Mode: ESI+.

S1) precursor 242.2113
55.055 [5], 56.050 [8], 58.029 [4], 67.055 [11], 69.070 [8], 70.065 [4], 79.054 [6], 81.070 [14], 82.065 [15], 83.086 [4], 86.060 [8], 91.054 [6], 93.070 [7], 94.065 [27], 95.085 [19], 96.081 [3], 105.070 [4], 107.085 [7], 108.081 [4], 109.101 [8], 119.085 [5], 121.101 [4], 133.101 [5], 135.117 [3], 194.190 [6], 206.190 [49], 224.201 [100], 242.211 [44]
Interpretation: Assigned ions: 224.201 C14H26NO+, 206.190 C14H24N+. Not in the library, but it fragments like 2-hydroxypentadecanal oxime (CCCCCCCCCCCCCC(O)C=NO) offset by -16.0313 = -CH4. That gives C14H27NO2 ([M+H]+). Treat the relationship as a lead only. RT = 3.2 min

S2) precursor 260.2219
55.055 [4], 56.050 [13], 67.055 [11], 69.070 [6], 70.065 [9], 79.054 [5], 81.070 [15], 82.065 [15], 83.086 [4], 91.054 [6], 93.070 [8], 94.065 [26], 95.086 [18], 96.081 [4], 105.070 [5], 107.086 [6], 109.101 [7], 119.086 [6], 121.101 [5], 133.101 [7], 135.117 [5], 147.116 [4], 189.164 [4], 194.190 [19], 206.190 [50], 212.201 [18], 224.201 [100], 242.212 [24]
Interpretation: Main product ions: 242.212 C14H28NO2+, 224.201 C14H26NO+, 212.201 C13H26NO+, 206.190 C14H24N+, 194.190 C13H24N+, 94.065 C6H8N+. Ion formula C14H30NO3+; adduct and structure open. Estimated probability 0.99. RT = 3.1 min

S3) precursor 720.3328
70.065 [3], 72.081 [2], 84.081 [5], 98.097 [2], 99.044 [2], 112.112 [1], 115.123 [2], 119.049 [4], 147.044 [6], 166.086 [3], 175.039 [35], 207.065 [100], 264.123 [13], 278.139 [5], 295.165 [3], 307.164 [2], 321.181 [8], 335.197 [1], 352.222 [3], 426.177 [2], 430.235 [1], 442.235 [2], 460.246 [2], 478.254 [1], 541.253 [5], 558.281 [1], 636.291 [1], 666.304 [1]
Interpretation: Peaks explained: 321.181 C17H25N2O4+, 264.123 C14H18NO4+, 207.065 C11H11O4+, 175.039 C10H7O3+. Ion C35H50N3O13+, likely [M+H]+ of C35H49N3O13; structure open. Estimated probability 0.95. RT = 3.1 min.
Chance of each structure for C35H49N3O13 [M+H]+: COc1cc(C=CC(=O)NCCCNCCCCNC(=O)C=Cc2cc(OC)c(OC3OC(CO)C(O)C(O)C3O)c(OC)c2)cc(OC)c1O (in silico), p=7% | COc1cc(C=CC(=O)NCCCCNCCCNC(=O)C=Cc2cc(OC)c(OC3OC(CO)C(O)C(O)C3O)c(OC)c2)cc(OC)c1O (in silico), p=3% | something else, p=90%

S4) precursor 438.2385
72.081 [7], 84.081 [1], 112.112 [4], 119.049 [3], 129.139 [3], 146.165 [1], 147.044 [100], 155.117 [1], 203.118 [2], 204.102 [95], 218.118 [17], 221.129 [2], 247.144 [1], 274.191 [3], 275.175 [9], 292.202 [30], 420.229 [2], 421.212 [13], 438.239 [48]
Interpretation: Peaks explained: 292.202 C16H26N3O2+, 218.118 C13H16NO2+, 204.102 C12H14NO2+, 147.044 C9H7O2+. Ion formula C25H32N3O4+; adduct and structure open. Estimated probability 1.00. RT = 3.1 min

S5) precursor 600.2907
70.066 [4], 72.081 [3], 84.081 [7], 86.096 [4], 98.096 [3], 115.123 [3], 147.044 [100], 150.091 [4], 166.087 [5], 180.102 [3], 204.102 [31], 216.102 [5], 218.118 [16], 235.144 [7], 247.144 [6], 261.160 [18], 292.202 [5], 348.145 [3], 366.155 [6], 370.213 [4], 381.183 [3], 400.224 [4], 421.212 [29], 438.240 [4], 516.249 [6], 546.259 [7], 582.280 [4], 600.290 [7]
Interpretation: Ion C31H42N3O9+, likely [M+H]+ of C31H41N3O9; structure open. Estimated probability 0.93. RT = 3.1 min

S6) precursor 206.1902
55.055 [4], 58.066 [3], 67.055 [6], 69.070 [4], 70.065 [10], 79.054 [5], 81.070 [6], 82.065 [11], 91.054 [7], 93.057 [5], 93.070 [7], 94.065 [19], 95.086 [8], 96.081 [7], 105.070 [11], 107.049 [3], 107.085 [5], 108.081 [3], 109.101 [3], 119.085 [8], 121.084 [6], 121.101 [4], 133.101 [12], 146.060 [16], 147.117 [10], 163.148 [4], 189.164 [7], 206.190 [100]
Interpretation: Peaks explained: 133.101 C10H13+, 105.070 C8H9+, 94.065 C6H8N+, 82.065 C5H8N+. Ion formula C14H24N+; adduct and structure open. Estimated probability 0.97. RT = 3.2 min

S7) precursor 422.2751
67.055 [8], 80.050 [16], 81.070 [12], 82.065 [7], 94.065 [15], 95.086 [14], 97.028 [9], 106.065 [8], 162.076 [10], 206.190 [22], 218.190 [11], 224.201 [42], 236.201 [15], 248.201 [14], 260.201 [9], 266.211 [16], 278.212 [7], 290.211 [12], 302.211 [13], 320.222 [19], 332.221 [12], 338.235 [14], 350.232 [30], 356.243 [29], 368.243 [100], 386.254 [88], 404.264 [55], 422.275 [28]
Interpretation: Ion formula probably C20H40NO8+. Estimated probability 0.85. RT = 3.1 min

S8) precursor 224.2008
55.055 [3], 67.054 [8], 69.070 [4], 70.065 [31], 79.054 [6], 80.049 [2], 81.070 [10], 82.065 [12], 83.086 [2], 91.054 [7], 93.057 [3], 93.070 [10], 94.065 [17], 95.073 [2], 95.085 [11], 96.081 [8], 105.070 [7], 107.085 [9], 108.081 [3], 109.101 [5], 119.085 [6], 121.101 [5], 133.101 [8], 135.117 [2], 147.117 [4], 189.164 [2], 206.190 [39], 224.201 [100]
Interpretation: Assigned ions: 206.190 C14H24N+, 94.065 C6H8N+, 82.065 C5H8N+, 70.065 C4H8N+. Ion formula C14H26NO+; adduct and structure open. Estimated probability 1.00. RT = 3.1 min

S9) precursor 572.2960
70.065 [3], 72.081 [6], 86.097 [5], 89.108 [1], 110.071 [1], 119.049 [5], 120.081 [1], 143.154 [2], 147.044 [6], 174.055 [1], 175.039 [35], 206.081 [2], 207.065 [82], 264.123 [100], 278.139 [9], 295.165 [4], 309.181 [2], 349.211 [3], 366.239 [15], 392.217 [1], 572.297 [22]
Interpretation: Fragment formulas: 264.123 C14H18NO4+, 207.065 C11H11O4+, 175.039 C10H7O3+. Ion C30H42N3O8+, likely [M+H]+ of C30H41N3O8; structure open. Estimated probability 0.98. RT = 3.2 min.
Chance of each structure for C30H41N3O8 [M+H]+: COc1cc(C=CC(=O)NCCCNCCCCNC(=O)C=Cc2cc(OC)c(OC)c(OC)c2)cc(OC)c1O (in silico), p=8% | COc1cc(C=CC(=O)NCCCCNCCCCNC(=O)C=Cc2cc(OC)c(O)c(OC)c2)cc(OC)c1O (in silico), p=5% | something else, p=87%

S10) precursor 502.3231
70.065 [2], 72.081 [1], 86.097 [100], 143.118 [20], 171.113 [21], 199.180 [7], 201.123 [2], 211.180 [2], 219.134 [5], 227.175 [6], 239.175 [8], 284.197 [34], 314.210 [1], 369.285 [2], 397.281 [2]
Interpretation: Fragment formulas: 284.197 C14H26N3O3+, 86.097 C5H12N+. Ion C23H44N5O7+, likely [M+H]+ of C23H43N5O7; structure open. Likely class: Carboxylic acids and derivatives. Estimated probability 0.95. RT = 3.2 min

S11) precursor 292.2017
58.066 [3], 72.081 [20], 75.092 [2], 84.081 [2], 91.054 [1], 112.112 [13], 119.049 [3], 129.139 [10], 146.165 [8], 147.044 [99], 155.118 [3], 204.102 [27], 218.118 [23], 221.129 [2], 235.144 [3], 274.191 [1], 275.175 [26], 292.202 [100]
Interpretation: Ion formula C16H26N3O2+; adduct and structure open. Estimated probability 0.97. RT = 3.1 min

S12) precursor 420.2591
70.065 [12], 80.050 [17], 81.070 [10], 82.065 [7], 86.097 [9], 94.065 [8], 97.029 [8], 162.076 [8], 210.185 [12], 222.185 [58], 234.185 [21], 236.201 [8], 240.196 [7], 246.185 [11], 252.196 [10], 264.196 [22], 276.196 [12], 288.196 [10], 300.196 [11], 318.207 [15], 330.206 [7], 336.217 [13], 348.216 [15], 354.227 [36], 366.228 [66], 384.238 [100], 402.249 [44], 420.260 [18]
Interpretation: Main product ions: 402.249 C20H36NO7+, 384.238 C20H34NO6+, 366.228 C20H32NO5+, 354.227 C19H32NO5+, 222.185 C14H24NO+, 80.050 C5H6N+. Ion formula probably C20H38NO8+. Estimated probability 0.87. RT = 3.1 min

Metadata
Source given for the study: environmental samples
MS platform: Q Exactive
Study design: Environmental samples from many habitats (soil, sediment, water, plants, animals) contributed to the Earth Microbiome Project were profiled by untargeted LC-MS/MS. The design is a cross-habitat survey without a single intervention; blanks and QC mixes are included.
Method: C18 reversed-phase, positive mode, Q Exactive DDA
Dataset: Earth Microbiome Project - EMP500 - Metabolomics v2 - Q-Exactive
